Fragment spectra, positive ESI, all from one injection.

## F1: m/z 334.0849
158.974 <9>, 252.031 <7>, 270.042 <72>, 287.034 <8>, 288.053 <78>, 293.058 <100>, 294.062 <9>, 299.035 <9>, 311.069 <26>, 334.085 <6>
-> Not annotated. RT 101 s.

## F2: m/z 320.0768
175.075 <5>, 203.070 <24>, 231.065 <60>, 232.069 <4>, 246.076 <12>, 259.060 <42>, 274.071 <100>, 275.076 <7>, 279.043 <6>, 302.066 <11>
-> Likely formula C15H13NO7 ([M+H]+, ion C15H14NO7+). RT 149 s.
Annotated peaks: 302.066 = C15H12NO6+ loss of H2O; 274.071 = C14H12NO5+ loss of CH2O2; 259.060 = C14H11O5+ loss of CH3NO2; 246.076 = C13H12NO4+ loss of C2H2O3; 231.065 = C13H11O4+ loss of C2H3NO3; 203.070 = C12H11O3+; 175.075 = C11H11O2+

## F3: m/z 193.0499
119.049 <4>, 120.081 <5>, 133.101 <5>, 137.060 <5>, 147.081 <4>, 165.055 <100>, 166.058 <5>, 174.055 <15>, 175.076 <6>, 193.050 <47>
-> Ion formula C10H9O4+; adduct and structure open. RT 161 s.
Annotated peaks: 193.050 = precursor; 165.055 = C9H9O3+ loss of CO; 137.060 = C8H9O2+ loss of C2O2; 119.049 = C8H7O+ loss of C2H2O3

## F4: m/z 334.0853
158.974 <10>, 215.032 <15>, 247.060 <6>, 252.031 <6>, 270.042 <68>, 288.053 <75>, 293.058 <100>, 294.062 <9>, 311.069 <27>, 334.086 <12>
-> No confident match or formula. RT 165 s.

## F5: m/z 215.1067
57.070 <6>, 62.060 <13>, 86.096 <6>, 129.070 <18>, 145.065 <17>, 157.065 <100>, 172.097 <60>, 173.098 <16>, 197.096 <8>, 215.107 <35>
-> Ion formula C14H15O2+; adduct and structure open. RT 166 s.
Annotated peaks: 215.107 = precursor; 197.096 = C14H13O+ loss of H2O; 157.065 = C11H9O+ loss of C3H6O; 145.065 = C10H9O+ loss of C4H6O; 129.070 = C10H9+ loss of C4H6O2; 57.070 = C4H9+

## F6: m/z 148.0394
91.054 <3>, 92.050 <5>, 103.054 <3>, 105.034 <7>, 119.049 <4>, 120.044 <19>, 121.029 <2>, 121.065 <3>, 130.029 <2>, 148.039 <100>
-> Ion formula C8H6NO2+; adduct and structure open. RT 172 s.
Annotated peaks: 148.039 = precursor; 121.029 = C7H5O2+ loss of HCN; 120.044 = C7H6NO+ loss of CO; 105.034 = C7H5O+ loss of HNCO; 92.050 = C6H6N+ loss of C2O2
Candidates for C8H5NO2 [M+H]+, with the chance of each: Isatin, O=C1C(O)=Nc2ccccc21: 0.22; Phthalimide, O=C1N=C(O)c2ccccc21: 0.09; other: 0.69

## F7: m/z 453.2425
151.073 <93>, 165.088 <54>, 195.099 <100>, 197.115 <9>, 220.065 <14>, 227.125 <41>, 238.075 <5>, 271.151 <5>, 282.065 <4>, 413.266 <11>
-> Not annotated. RT 172 s.

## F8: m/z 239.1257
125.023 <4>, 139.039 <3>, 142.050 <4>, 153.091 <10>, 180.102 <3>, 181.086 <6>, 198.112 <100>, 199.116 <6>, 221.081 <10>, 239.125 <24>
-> Not annotated. RT 191 s.

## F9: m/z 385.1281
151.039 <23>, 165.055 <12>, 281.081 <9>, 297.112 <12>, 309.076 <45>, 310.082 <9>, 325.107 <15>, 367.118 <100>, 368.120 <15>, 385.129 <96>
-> Likely formula C21H20O7 ([M+H]+, ion C21H21O7+). RT 195 s.
Annotated peaks: 385.129 = precursor; 367.118 = C21H19O6+ loss of H2O; 325.107 = C19H17O5+ loss of C2H4O2; 309.076 = C18H13O5+ loss of C3H8O2; 297.112 = C18H17O4+ loss of C3H4O3; 281.081 = C17H13O4+; 165.055 = C9H9O3+; 151.039 = C8H7O3+

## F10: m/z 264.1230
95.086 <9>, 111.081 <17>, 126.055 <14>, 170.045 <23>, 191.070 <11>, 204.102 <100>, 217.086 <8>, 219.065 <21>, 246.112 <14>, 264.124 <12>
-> Likely formula C14H17NO4 ([M+H]+, ion C14H18NO4+). RT 196 s.
Annotated peaks: 264.124 = precursor; 246.112 = C14H16NO3+ loss of H2O; 219.065 = C12H11O4+ loss of C2H7N; 217.086 = C13H13O3+ loss of CH5NO; 204.102 = C12H14NO2+ loss of C2H4O2; 191.070 = C11H11O3+ loss of C3H7NO; 170.045 = C7H8NO4+ loss of C7H10; 126.055 = C6H8NO2+; 111.081 = C7H11O+; 95.086 = C7H11+

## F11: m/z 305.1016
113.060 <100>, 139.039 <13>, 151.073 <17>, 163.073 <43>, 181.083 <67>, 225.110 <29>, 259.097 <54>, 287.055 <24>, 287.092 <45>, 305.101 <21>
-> Likely formula C16H16O6 ([M+H]+, ion C16H17O6+). RT 200 s.
Annotated peaks: 305.101 = precursor; 287.092 = C16H15O5+ loss of H2O; 259.097 = C15H15O4+ loss of CH2O2; 139.039 = C7H7O3+; 113.060 = C6H9O2+

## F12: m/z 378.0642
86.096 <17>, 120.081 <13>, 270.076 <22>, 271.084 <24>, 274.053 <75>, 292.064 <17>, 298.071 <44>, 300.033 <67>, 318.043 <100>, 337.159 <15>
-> Tentative composition C17H16NO7S+. RT 202 s.
Annotated peaks: 318.043 = C15H12NO5S+ loss of C2H4O2; 300.033 = C15H10NO4S+ loss of C2H6O3; 298.071 = C16H12NO5+ loss of CH4O2S; 292.064 = C14H14NO4S+ loss of C3H2O3; 274.053 = C14H12NO3S+; 271.084 = C15H13NO4+•; 270.076 = C15H12NO4+; 120.081 = C8H10N+

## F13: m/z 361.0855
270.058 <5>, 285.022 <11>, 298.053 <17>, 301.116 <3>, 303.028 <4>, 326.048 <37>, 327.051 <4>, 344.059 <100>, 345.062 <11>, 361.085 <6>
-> Tentative composition C17H17N2O5S+. RT 220 s.
Annotated peaks: 361.085 = precursor; 344.059 = C17H14NO5S+ loss of NH3; 326.048 = C17H12NO4S+ loss of H2O + NH3; 298.053 = C16H12NO3S+ loss of CH5NO2; 285.022 = C15H9O4S+ loss of C2H8N2O; 270.058 = C15H12NO2S+ loss of C2H5NO3

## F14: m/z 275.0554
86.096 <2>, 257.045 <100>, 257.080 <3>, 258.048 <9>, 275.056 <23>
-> Tentative composition C14H11O6+. RT 223 s.
Annotated peaks: 275.056 = precursor; 257.045 = C14H9O5+ loss of H2O

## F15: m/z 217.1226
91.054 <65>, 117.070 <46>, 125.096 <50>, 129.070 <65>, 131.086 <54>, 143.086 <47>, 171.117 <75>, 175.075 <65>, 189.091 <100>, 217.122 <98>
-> Ion formula C14H17O2+; adduct and structure open. RT 223 s.
Annotated peaks: 217.122 = precursor; 189.091 = C12H13O2+ loss of C2H4; 175.075 = C11H11O2+ loss of C3H6; 171.117 = C13H15+ loss of CH2O2; 143.086 = C11H11+ loss of C3H6O2; 131.086 = C10H11+ loss of C4H6O2; 129.070 = C10H9+ loss of C4H8O2; 125.096 = C8H13O+ loss of C6H4O; 117.070 = C9H9+; 91.054 = C7H7+

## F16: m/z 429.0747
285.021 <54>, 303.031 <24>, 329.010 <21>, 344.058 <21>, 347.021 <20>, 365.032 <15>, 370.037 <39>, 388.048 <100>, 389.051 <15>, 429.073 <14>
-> No confident match or formula. RT 234 s.

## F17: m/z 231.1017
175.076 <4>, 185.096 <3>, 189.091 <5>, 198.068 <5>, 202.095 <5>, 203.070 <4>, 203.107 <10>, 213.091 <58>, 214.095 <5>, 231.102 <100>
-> Ion formula C14H15O3+; adduct and structure open. RT 234 s.
Annotated peaks: 231.102 = precursor; 213.091 = C14H13O2+ loss of H2O; 203.107 = C13H15O2+ loss of CO; 203.070 = C12H11O3+ loss of C2H4; 189.091 = C12H13O2+ loss of C2H2O; 185.096 = C13H13O+ loss of CH2O2; 175.076 = C11H11O2+ loss of C3H4O

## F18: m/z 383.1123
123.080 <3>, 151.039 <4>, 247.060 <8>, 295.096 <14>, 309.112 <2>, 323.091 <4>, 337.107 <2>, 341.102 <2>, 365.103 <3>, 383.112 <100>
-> Ion formula C21H19O7+; adduct and structure open. RT 246 s.
Annotated peaks: 383.112 = precursor; 365.103 = C21H17O6+ loss of H2O; 341.102 = C19H17O6+ loss of C2H2O; 337.107 = C20H17O5+ loss of CH2O2; 323.091 = C19H15O5+ loss of C2H4O2; 309.112 = C19H17O4+ loss of C2H2O3; 295.096 = C18H15O4+ loss of C3H4O3; 247.060 = C13H11O5+; 151.039 = C8H7O3+; 123.080 = C8H11O+

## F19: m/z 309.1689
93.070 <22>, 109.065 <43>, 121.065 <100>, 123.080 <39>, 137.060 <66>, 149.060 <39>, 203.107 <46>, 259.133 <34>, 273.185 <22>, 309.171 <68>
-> Ion formula C17H25O5+; adduct and structure open. RT 246 s.
Annotated peaks: 309.171 = precursor; 259.133 = C16H19O3+ loss of CH6O2; 203.107 = C13H15O2+; 149.060 = C9H9O2+; 137.060 = C8H9O2+; 123.080 = C8H11O+; 121.065 = C8H9O+; 109.065 = C7H9O+; 93.070 = C7H9+

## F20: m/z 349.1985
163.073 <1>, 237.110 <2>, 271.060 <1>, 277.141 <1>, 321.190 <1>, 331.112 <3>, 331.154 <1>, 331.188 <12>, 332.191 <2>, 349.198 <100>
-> Likely formula C18H30O5 ([M+Na]+, ion C18H30NaO5+). RT 249 s.
Annotated peaks: 349.198 = precursor; 331.188 = C18H28NaO4+ loss of H2O; 277.141 = C14H22NaO4+ loss of C4H8O; 237.110 = C11H18NaO4+; 163.073 = C8H12NaO2+
Candidates for C18H30O5 [M+Na]+, with the chance of each: 2,3-Dinor-PGE1, CCCCCC(O)C=CC1C(O)CC(=O)C1CCCCC(=O)O: 0.07; 16-D1c-PhytoP, CCC(O)C=CC1C(=O)CC(O)C1CCCCCCCC(=O)O: 0.07; other: 0.86

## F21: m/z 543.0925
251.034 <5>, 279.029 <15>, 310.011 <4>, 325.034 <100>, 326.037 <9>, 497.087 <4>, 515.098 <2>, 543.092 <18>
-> Formula only (level 4): ion C29H19O11+; adduct uncertain. RT 250 s.
Annotated peaks: 543.092 = precursor; 497.087 = C28H17O9+ loss of CH2O2; 325.034 = C17H9O7+

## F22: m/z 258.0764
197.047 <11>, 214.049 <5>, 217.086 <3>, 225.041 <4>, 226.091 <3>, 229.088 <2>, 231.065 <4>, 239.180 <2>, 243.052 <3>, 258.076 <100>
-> Likely formula C14H11NO4 ([M+H]+, ion C14H12NO4+). RT 256 s.
Annotated peaks: 258.076 = precursor; 231.065 = C13H11O4+ loss of HCN; 225.041 = C13H7NO3+•; 214.049 = C12H8NO3+ loss of C2H4O; 197.047 = C12H7NO2+•

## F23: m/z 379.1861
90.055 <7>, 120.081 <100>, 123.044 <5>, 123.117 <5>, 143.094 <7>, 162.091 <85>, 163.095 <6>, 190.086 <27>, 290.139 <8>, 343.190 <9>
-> Likely formula C19H26N2O6 ([M+H]+, ion C19H27N2O6+). RT 257 s.
Annotated peaks: 290.139 = C16H20NO4+ loss of C3H7NO2; 190.086 = C11H12NO2+; 162.091 = C10H12NO+; 123.117 = C9H15+; 123.044 = C7H7O2+; 120.081 = C8H10N+; 90.055 = C3H8NO2+
Candidates for C19H26N2O6 [M+H]+, with the chance of each: CC(=O)NC(Cc1ccccc1)C(=O)OC(C(=O)NC(C)C(=O)O)C(C)C (in silico): 0.12; other: 0.88

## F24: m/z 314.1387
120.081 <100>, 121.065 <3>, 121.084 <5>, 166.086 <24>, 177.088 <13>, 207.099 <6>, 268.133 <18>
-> Likely formula C18H19NO4 ([M+H]+, ion C18H20NO4+). Class: Carboxylic acids and derivatives. RT 262 s.
Annotated peaks: 268.133 = C17H18NO2+ loss of CH2O2; 166.086 = C9H12NO2+; 120.081 = C8H10N+
Candidates for C18H19NO4 [M+H]+, with the chance of each: O=C(NC(Cc1ccccc1)C(=O)O)C(O)Cc1ccccc1 (in silico): 0.14; O=C(O)C(Cc1ccccc1)NC1OC(=O)C2C3C=CC(C3)C12: 0.05; other: 0.81

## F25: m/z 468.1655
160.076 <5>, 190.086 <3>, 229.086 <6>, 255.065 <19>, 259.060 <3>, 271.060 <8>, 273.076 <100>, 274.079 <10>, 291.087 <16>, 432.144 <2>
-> Ion formula C25H26NO8+; adduct and structure open. RT 266 s.
Annotated peaks: 291.087 = C15H15O6+; 273.076 = C15H13O5+; 271.060 = C15H11O5+; 255.065 = C15H11O4+; 229.086 = C14H13O3+; 160.076 = C10H10NO+

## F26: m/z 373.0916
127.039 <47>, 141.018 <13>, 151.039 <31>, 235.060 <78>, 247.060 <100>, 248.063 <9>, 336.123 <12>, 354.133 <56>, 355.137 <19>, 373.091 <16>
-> Likely formula C19H16O8 ([M+H]+, ion C19H17O8+). RT 270 s.
Annotated peaks: 373.091 = precursor; 247.060 = C13H11O5+; 235.060 = C12H11O5+; 151.039 = C8H7O3+; 141.018 = C6H5O4+; 127.039 = C6H7O3+

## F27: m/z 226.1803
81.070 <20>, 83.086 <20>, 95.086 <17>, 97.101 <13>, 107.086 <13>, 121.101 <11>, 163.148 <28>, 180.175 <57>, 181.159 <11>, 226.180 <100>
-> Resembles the [M+H-H2O]+ spectrum of FA 13:1;O2 (m/z 227.1642); the precursor differs by +HN -O. Ion formula C13H24NO2+. The scaffold is a hypothesis. RT 272 s.
Annotated peaks: 226.180 = precursor; 181.159 = C12H21O+ loss of CH3NO; 180.175 = C12H22N+ loss of CH2O2; 163.148 = C12H19+ loss of CH5NO2; 107.086 = C8H11+; 97.101 = C7H13+; 95.086 = C7H11+; 83.086 = C6H11+; 81.070 = C6H9+

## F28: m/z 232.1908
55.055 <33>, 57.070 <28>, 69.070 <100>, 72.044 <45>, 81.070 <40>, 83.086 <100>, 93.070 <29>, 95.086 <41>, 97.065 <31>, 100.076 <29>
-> Ion formula C12H26NO3+; adduct and structure open. RT 274 s.
Annotated peaks: 100.076 = C5H10NO+; 97.065 = C6H9O+; 95.086 = C7H11+; 93.070 = C7H9+; 83.086 = C6H11+; 81.070 = C6H9+; 72.044 = C3H6NO+; 69.070 = C5H9+; 57.070 = C4H9+; 55.055 = C4H7+

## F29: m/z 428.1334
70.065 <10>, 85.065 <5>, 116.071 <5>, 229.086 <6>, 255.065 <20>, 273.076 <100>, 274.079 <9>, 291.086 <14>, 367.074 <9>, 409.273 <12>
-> Ion formula C22H22NO8+; adduct and structure open. RT 277 s.
Annotated peaks: 291.086 = C15H15O6+; 273.076 = C15H13O5+; 255.065 = C15H11O4+; 229.086 = C14H13O3+; 116.071 = C5H10NO2+; 85.065 = C5H9O+; 70.065 = C4H8N+

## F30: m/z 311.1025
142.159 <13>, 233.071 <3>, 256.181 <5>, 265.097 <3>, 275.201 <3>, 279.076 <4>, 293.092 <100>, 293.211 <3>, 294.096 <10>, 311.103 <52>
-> Likely formula C17H14N2O4 ([M+H]+, ion C17H15N2O4+). RT 278 s.
Annotated peaks: 311.103 = precursor; 293.092 = C17H13N2O3+ loss of H2O
Candidates for C17H14N2O4 [M+H]+, with the chance of each: COc1cc(C=Cc2nc3c(C(=O)O)cccc3[nH]2)ccc1O: 0.41; other: 0.59

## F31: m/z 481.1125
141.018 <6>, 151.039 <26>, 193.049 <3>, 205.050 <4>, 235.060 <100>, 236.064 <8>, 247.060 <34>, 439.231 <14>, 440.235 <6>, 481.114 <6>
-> Likely formula C25H20O10 ([M+H]+, ion C25H21O10+). RT 279 s.
Annotated peaks: 481.114 = precursor; 247.060 = C13H11O5+; 235.060 = C12H11O5+; 151.039 = C8H7O3+; 141.018 = C6H5O4+

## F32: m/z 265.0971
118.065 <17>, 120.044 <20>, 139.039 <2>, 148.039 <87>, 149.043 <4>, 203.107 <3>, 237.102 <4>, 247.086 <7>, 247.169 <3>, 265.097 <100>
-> Likely formula C16H12N2O2 ([M+H]+, ion C16H13N2O2+). RT 281 s.
Annotated peaks: 265.097 = precursor; 247.086 = C16H11N2O+ loss of H2O; 237.102 = C15H13N2O+ loss of CO; 148.039 = C8H6NO2+; 120.044 = C7H6NO+; 118.065 = C8H8N+
Candidates for C16H12N2O2 [M+H]+, with the chance of each: O=C1Nc2ccccc2C(=O)N2c3ccccc3CC12: 0.45; 2-hydroxy-2-(1H-indol-3-yl)-1H-indol-3-one, O=C1c2ccccc2NC1(O)c1c[nH]c2ccccc12: 0.04; other: 0.51

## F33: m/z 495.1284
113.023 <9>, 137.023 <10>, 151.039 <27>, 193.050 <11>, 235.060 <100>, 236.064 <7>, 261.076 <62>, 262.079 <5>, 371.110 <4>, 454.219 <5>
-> Likely formula C26H22O10 ([M+H]+, ion C26H23O10+). Class: Phenols. RT 281 s.
Annotated peaks: 261.076 = C14H13O5+; 235.060 = C12H11O5+; 193.050 = C10H9O4+; 151.039 = C8H7O3+; 137.023 = C7H5O3+; 113.023 = C5H5O3+

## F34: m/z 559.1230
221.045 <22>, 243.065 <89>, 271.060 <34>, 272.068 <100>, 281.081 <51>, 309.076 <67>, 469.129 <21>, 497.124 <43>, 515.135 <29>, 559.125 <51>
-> Tentative composition C30H23O11+. RT 282 s.
Annotated peaks: 559.125 = precursor; 515.135 = C29H23O9+ loss of CO2; 497.124 = C29H21O8+ loss of CH2O3; 469.129 = C28H21O7+ loss of C2H2O4; 309.076 = C18H13O5+; 281.081 = C17H13O4+; 272.068 = C15H12O5+•; 271.060 = C15H11O5+; 243.065 = C14H11O4+; 221.045 = C11H9O5+

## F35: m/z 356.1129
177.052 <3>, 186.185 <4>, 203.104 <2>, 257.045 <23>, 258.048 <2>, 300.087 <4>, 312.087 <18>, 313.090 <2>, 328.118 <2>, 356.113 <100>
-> Formula C19H17NO6 ([M+H]+), rings plus double bonds: 12. No structure assigned. RT 291 s.
Annotated peaks: 356.113 = precursor; 328.118 = C18H18NO5+ loss of CO; 312.087 = C17H14NO5+ loss of C2H4O; 300.087 = C16H14NO5+ loss of C3H4O; 257.045 = C14H9O5+ loss of C5H9NO

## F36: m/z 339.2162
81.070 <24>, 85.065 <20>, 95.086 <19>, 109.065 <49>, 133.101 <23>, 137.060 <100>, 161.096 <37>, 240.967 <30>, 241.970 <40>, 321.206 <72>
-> Ion formula C19H31O5+; adduct and structure open. RT 291 s.
Annotated peaks: 321.206 = C19H29O4+ loss of H2O; 161.096 = C11H13O+; 137.060 = C8H9O2+; 133.101 = C10H13+; 109.065 = C7H9O+; 95.086 = C7H11+; 85.065 = C5H9O+; 81.070 = C6H9+

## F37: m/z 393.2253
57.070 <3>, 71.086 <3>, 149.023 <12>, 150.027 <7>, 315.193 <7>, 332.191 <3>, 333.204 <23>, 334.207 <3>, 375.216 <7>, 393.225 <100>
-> Likely formula C20H34O6 ([M+Na]+, ion C20H34NaO6+). RT 292 s.
Annotated peaks: 393.225 = precursor; 333.204 = C18H30NaO4+ loss of C2H4O2; 315.193 = C18H28NaO3+ loss of C2H6O3; 149.023 = C8H5O3+; 71.086 = C5H11+; 57.070 = C4H9+

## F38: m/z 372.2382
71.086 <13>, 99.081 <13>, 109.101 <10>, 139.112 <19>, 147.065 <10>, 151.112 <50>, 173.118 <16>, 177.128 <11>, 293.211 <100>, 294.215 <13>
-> Ion formula C19H34NO6+; adduct and structure open. This ion alone may not settle the call. RT 295 s.
Annotated peaks: 293.211 = C18H29O3+ loss of CH5NO3; 177.128 = C12H17O+; 173.118 = C9H17O3+; 151.112 = C10H15O+; 147.065 = C6H11O4+; 139.112 = C9H15O+; 109.101 = C8H13+; 99.081 = C6H11O+; 71.086 = C5H11+

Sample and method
Species: Alternaria
Instrument: Q Exactive
Method: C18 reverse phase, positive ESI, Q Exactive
Extract: ethyl acetate
Time: 3 weeks
Material: fungal culture extract
Project: Chemical and Genetic Fungal Diversity
